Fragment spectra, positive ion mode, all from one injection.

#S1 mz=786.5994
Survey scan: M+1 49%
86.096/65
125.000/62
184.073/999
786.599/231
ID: Ion formula C44H85NO8P+; adduct and structure open. Likely class: Glycerophospholipids. Elutes at 451 s. CE 35.
Assigned peaks: m/z 86.096 C5H12N+ | m/z 125.000 C2H6O4P+ | m/z 184.073 C5H15NO4P+ | m/z 786.599 C44H85NO8P+ precursor

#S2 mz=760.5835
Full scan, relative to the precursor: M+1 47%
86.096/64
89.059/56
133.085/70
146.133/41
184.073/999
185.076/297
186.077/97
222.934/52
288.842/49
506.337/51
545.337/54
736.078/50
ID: PC 34:1, C42H82NO8P, [M+H]+; phosphatidylcholine by its class-specific fragments. Elutes at 451 s. CE 35.
Assigned peaks: m/z 86.096 C5H12N+ | m/z 184.073 C5H15NO4P+

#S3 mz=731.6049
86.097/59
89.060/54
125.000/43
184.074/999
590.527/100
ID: Ion formula C41H84N2O6P+; adduct and structure open. Elutes at 454 s. CE 35.
Assigned peaks: m/z 86.097 C5H12N+ | m/z 125.000 C2H6O4P+ | m/z 184.074 C12H10NO+ | m/z 590.527 C34H73NO4P+

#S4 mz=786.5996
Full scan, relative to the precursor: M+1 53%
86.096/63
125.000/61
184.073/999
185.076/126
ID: Ion formula C44H85NO8P+; adduct and structure open. Likely class: Glycerophospholipids. Elutes at 454 s. CE 35.
Assigned peaks: m/z 86.096 C5H12N+ | m/z 125.000 C2H6O4P+ | m/z 184.073 C5H15NO4P+

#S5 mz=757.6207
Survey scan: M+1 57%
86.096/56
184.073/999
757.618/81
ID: [M+H]+ of SM 38:2;O2, C43H85N2O6P (rule-based lipid annotation). Elutes at 455 s. CE 35.
Assigned peaks: m/z 86.096 C5H12N+ | m/z 184.073 C5H15NO4P+ | m/z 757.618 C43H86N2O6P+ precursor

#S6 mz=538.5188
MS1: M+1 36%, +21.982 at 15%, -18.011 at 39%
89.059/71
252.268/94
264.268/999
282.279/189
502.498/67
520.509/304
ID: Head-group and chain ions give ceramide: Cer 18:1;O2/16:0, C34H67NO3, [M+H]+. Double-bond positions are not determined. Elutes at 455 s. CE 35.
Assigned peaks: m/z 252.268 C17H34N+ | m/z 264.268 C18H34N+ | m/z 282.279 C18H36NO+ | m/z 502.498 C34H64NO+ (loss of 2 H2O) | m/z 520.509 C34H66NO2+ (loss of H2O)

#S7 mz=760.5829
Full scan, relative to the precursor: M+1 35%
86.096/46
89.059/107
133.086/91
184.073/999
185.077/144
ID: phosphatidylcholine; PC 34:1; C42H82NO8P; [M+H]+. Elutes at 455 s. CE 35.
Assigned peaks: m/z 86.096 C5H12N+ | m/z 184.073 C5H15NO4P+

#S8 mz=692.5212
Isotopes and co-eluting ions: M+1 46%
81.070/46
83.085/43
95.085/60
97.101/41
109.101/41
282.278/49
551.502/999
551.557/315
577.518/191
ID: Fragments are those of a phosphatidylethanolamine. Mass fits PE 32:0, C37H74NO8P, as [M+H]+. Only the total of carbons and double bonds is known. Elutes at 456 s. CE 35.
Assigned peaks: m/z 81.070 C6H9+ | m/z 83.085 C6H11+ | m/z 95.085 C7H11+ | m/z 97.101 C7H13+ | m/z 109.101 C8H13+ | m/z 282.278 C18H36NO+ | m/z 551.502 C35H67O4+

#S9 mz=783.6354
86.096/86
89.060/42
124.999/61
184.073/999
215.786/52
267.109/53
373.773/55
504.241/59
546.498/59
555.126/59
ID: Ion C45H88N2O6P+, likely [M+H]+ of C45H87N2O6P; structure open. Elutes at 456 s. CE 35.
Assigned peaks: m/z 86.096 C5H12N+ | m/z 124.999 C2H6O4P+ | m/z 184.073 C5H15NO4P+ | m/z 267.109 C9H20N2O5P+ | m/z 546.498 C32H69NO3P+

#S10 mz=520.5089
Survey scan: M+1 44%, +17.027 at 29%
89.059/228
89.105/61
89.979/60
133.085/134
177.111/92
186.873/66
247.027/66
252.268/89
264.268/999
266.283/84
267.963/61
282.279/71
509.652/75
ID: Ion formula C34H66NO2+; adduct and structure open. Elutes at 457 s. CE 35.
Assigned peaks: m/z 252.268 C17H34N+ | m/z 264.268 C18H34N+ | m/z 266.283 C18H36N+ | m/z 282.279 C18H36NO+

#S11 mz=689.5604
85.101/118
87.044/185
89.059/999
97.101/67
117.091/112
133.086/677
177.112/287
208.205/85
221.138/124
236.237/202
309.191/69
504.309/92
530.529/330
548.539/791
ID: Ion C38H78N2O6P+, likely [M+H]+ of C38H77N2O6P; structure open. Likely class: Organic phosphoric acids and derivatives. Elutes at 457 s. CE 35.
Assigned peaks: m/z 85.101 C6H13+ | m/z 87.044 C4H7O2+ | m/z 97.101 C7H13+ | m/z 117.091 C6H13O2+ | m/z 208.205 C14H26N+ | m/z 236.237 C16H30N+ | m/z 530.529 C36H68NO+ | m/z 548.539 C36H70NO2+

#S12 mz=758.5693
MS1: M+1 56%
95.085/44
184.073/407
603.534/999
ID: Ion formula C42H81NO8P+; adduct and structure open. Likely class: Glycerophospholipids. Elutes at 457 s. CE 35.
Assigned peaks: m/z 95.085 C7H11+ | m/z 184.073 C5H15NO4P+ | m/z 603.534 C39H71O4+

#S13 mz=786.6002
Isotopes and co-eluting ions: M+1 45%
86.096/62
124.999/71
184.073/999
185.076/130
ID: phosphatidylcholine; PC 36:2; C44H84NO8P; [M+H]+. Sum composition; the individual chains are not resolved. Elutes at 457 s. CE 35.
Assigned peaks: m/z 86.096 C5H12N+ | m/z 124.999 C2H6O4P+ | m/z 184.073 C5H15NO4P+

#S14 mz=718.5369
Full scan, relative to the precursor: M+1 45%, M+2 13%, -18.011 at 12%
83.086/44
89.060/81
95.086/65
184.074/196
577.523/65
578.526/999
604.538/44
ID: Ion formula C39H77NO8P+; adduct and structure open. Likely class: Glycerophospholipids. Elutes at 457 s. CE 35.
Assigned peaks: m/z 83.086 C6H11+ | m/z 95.086 C7H11+ | m/z 184.074 C12H10NO+ | m/z 578.526 C33H73NO4P+

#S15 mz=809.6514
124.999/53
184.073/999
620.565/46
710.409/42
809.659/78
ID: Ion formula C47H90N2O6P+; adduct and structure open. Likely class: Sphingolipids. Elutes at 458 s. CE 35.
Assigned peaks: m/z 124.999 C2H6O4P+ | m/z 184.073 C5H15NO4P+ | m/z 809.659 C47H90N2O6P+ precursor

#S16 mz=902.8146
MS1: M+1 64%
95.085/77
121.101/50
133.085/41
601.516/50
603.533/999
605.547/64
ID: Level 3: TG 54:3 | C57H104O6 | [M+NH4]+. Only the total of carbons and double bonds is known. Elutes at 458 s. CE 35.
Assigned peaks: m/z 95.085 C7H11+ | m/z 121.101 C9H13+ | m/z 601.516 C39H69O4+ | m/z 603.533 C39H71O4+ | m/z 605.547 C39H73O4+

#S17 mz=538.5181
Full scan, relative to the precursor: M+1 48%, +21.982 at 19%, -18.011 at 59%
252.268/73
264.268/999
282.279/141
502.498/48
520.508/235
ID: Lipid: Cer 18:1;O2/16:0 (C34H67NO3, [M+H]+). Elutes at 460 s. CE 35.
Assigned peaks: m/z 252.268 C17H34N+ | m/z 264.268 C18H34N+ | m/z 282.279 C18H36NO+ | m/z 502.498 C34H64NO+ (loss of 2 H2O) | m/z 520.508 C34H66NO2+ (loss of H2O)

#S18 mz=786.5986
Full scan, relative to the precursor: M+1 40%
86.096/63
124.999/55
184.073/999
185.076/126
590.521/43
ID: Level 3: PC 36:2 | C44H84NO8P | [M+H]+. Sum composition; the individual chains are not resolved. Elutes at 460 s. CE 35.
Assigned peaks: m/z 86.096 C5H12N+ | m/z 124.999 C2H6O4P+ | m/z 184.073 C5H15NO4P+

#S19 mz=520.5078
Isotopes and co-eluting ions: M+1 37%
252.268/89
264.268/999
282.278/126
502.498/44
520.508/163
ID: Ion formula C34H66NO2+; adduct and structure open. Likely class: Sphingolipids. Elutes at 460 s. CE 35.
Assigned peaks: m/z 252.268 C17H34N+ | m/z 264.268 C18H34N+ | m/z 282.278 C18H36NO+ | m/z 502.498 C34H64NO+ (loss of H2O) | m/z 520.508 C34H66NO2+ precursor

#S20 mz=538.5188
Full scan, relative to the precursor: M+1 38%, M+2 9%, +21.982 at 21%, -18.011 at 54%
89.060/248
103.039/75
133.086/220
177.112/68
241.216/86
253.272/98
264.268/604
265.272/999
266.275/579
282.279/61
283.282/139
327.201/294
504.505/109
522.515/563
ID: [M+H]+ of Cer 18:1;O2/16:0, C34H67NO3 (rule-based lipid annotation). Double-bond positions are not determined. Elutes at 462 s. CE 35.
Assigned peaks: m/z 103.039 C4H7O3+ | m/z 241.216 C15H29O2+ | m/z 264.268 C18H34N+ | m/z 282.279 C18H36NO+

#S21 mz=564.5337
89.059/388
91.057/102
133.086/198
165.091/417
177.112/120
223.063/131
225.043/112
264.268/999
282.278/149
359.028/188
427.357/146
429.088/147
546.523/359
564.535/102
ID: Ion C36H70NO3+, likely [M+H]+ of C36H69NO3; structure open. Likely class: Sphingolipids. Elutes at 464 s. CE 35.
Assigned peaks: m/z 165.091 C10H13O2+ | m/z 264.268 C18H34N+ | m/z 282.278 C18H36NO+ | m/z 546.523 C36H68NO2+ (loss of H2O) | m/z 564.535 C36H70NO3+ precursor

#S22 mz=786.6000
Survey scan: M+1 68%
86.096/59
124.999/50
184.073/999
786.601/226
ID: Lipid: PC 36:2 (C44H84NO8P, [M+H]+). Only the total of carbons and double bonds is known. Elutes at 464 s. CE 35.
Assigned peaks: m/z 86.096 C5H12N+ | m/z 124.999 C2H6O4P+ | m/z 184.073 C5H15NO4P+ | m/z 786.601 C44H85NO8P+ precursor

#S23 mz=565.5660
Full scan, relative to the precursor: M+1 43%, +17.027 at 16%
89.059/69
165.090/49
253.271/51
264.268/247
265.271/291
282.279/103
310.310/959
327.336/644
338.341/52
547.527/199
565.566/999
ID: Ion C36H73N2O2+, likely [M+H]+ of C36H72N2O2; structure open. Elutes at 466 s. CE 35.
Ranked candidates for C36H72N2O2 [M+H]+: N-[4-(hexadecanoylamino)butyl]hexadecanamide, CCCCCCCCCCCCCCCC(=O)NCCCCNC(=O)CCCCCCCCCCCCCCC, p=45% | N-[2-(hexadecanoylamino)ethyl]octadecanamide, CCCCCCCCCCCCCCCCCC(=O)NCCNC(=O)CCCCCCCCCCCCCCC, p=5% | other, p=50%
Assigned peaks: m/z 165.090 C10H13O2+ | m/z 264.268 C18H34N+ | m/z 282.279 C18H36NO+ | m/z 310.310 C20H40NO+ | m/z 327.336 C20H43N2O+ | m/z 338.341 C22H44NO+ | m/z 565.566 C36H73N2O2+ precursor

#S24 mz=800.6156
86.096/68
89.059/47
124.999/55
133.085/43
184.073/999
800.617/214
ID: Ion C45H87NO8P+, likely [M+H]+ of C45H86NO8P; structure open. Likely class: Glycerophospholipids. Elutes at 466 s. CE 35.
Assigned peaks: m/z 86.096 C5H12N+ | m/z 124.999 C2H6O4P+ | m/z 184.073 C5H15NO4P+ | m/z 800.617 C45H87NO8P+ precursor

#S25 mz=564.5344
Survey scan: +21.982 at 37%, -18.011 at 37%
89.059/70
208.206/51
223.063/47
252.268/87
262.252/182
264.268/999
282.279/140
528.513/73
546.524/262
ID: Fragments are those of a ceramide. Mass fits Cer 18:1;O2/18:1, C36H69NO3, as [M+H]+. Elutes at 467 s. CE 35.
Assigned peaks: m/z 208.206 C14H26N+ | m/z 252.268 C17H34N+ | m/z 262.252 C18H32N+ | m/z 264.268 C18H34N+ | m/z 282.279 C18H36NO+ | m/z 528.513 C36H66NO+ (loss of 2 H2O) | m/z 546.524 C36H68NO2+ (loss of H2O)

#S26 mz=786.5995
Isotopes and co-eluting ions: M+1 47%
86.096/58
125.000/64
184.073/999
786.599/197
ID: Ion formula C44H85NO8P+; adduct and structure open. Likely class: Glycerophospholipids. Elutes at 467 s. CE 35.
Assigned peaks: m/z 86.096 C5H12N+ | m/z 125.000 C2H6O4P+ | m/z 184.073 C5H15NO4P+ | m/z 786.599 C44H85NO8P+ precursor

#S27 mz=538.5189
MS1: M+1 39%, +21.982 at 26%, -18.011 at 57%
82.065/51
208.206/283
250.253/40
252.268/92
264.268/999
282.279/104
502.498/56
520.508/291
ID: ceramide; Cer 18:1;O2/16:0; C34H67NO3; [M+H]+. Double-bond positions are not determined. Elutes at 468 s. CE 35.
Assigned peaks: m/z 82.065 C5H8N+ | m/z 208.206 C14H26N+ | m/z 250.253 C17H32N+ | m/z 252.268 C17H34N+ | m/z 264.268 C18H34N+ | m/z 282.279 C18H36NO+ | m/z 502.498 C34H64NO+ (loss of 2 H2O) | m/z 520.508 C34H66NO2+ (loss of H2O)

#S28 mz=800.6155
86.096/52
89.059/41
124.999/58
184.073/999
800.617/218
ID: Ion C45H87NO8P+, likely [M+H]+ of C45H86NO8P; structure open. Likely class: Glycerophospholipids. Elutes at 470 s. CE 35.
Assigned peaks: m/z 86.096 C5H12N+ | m/z 124.999 C2H6O4P+ | m/z 184.073 C5H15NO4P+ | m/z 800.617 C45H87NO8P+ precursor

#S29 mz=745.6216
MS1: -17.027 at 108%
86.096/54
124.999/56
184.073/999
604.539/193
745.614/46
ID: Lipid: SM 37:1;O2 (C42H85N2O6P, [M+H]+). Sum composition; the individual chains are not resolved. Elutes at 470 s. CE 35.
Assigned peaks: m/z 86.096 C5H12N+ | m/z 124.999 C2H6O4P+ | m/z 184.073 C5H15NO4P+ | m/z 604.539 C35H75NO4P+ | m/z 745.614 C42H86N2O6P+ precursor

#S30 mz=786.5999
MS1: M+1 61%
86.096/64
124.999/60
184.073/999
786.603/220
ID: PC 36:2, C44H84NO8P, [M+H]+; phosphatidylcholine by its class-specific fragments. Elutes at 470 s. CE 35.
Assigned peaks: m/z 86.096 C5H12N+ | m/z 124.999 C2H6O4P+ | m/z 184.073 C5H15NO4P+ | m/z 786.603 C44H85NO8P+ precursor

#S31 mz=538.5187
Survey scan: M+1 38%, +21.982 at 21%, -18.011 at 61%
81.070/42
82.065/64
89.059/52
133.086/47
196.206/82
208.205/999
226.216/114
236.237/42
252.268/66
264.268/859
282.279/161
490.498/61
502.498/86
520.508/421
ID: Cer 34:1;O2, C34H67NO3, [M+H]+; ceramide by its class-specific fragments. Elutes at 471 s. CE 35.
Assigned peaks: m/z 81.070 C6H9+ | m/z 82.065 C5H8N+ | m/z 196.206 C13H26N+ | m/z 208.205 C14H26N+ | m/z 226.216 C14H28NO+ | m/z 236.237 C16H30N+ | m/z 252.268 C17H34N+ | m/z 264.268 C18H34N+ | m/z 282.279 C18H36NO+ | m/z 490.498 C33H64NO+ (loss of CH4O2) | m/z 502.498 C34H64NO+ (loss of 2 H2O) | m/z 520.508 C34H66NO2+ (loss of H2O)

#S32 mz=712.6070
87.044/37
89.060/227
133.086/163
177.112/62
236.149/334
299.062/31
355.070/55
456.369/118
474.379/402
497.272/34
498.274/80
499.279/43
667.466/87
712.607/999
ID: Ion C42H82NO7+, likely [M+H]+ of C42H81NO7; structure open. Likely class: Glycerolipids. Elutes at 471 s. CE 35.
Assigned peaks: m/z 87.044 C4H7O2+ | m/z 236.149 C10H22NO5+ | m/z 474.379 C26H52NO6+ | m/z 712.607 C42H82NO7+ precursor

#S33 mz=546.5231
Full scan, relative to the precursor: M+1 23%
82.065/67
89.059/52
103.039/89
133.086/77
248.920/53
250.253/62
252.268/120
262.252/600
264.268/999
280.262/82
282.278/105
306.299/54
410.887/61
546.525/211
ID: Ion formula C36H68NO2+; adduct and structure open. Elutes at 472 s. CE 35.
Assigned peaks: m/z 82.065 C5H8N+ | m/z 250.253 C17H32N+ | m/z 252.268 C17H34N+ | m/z 262.252 C18H32N+ | m/z 264.268 C18H34N+ | m/z 280.262 C18H34NO+ | m/z 282.278 C18H36NO+ | m/z 546.525 C36H68NO2+ precursor

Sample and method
Sample origin: Homo sapiens
Instrument: Obitrap ID-X Tribrid
Method: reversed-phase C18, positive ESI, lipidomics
Decomposition stage: Skeletonised
Clinical group: deceased body donor
Time: 219 days post-mortem
Material: tibial bone
Study: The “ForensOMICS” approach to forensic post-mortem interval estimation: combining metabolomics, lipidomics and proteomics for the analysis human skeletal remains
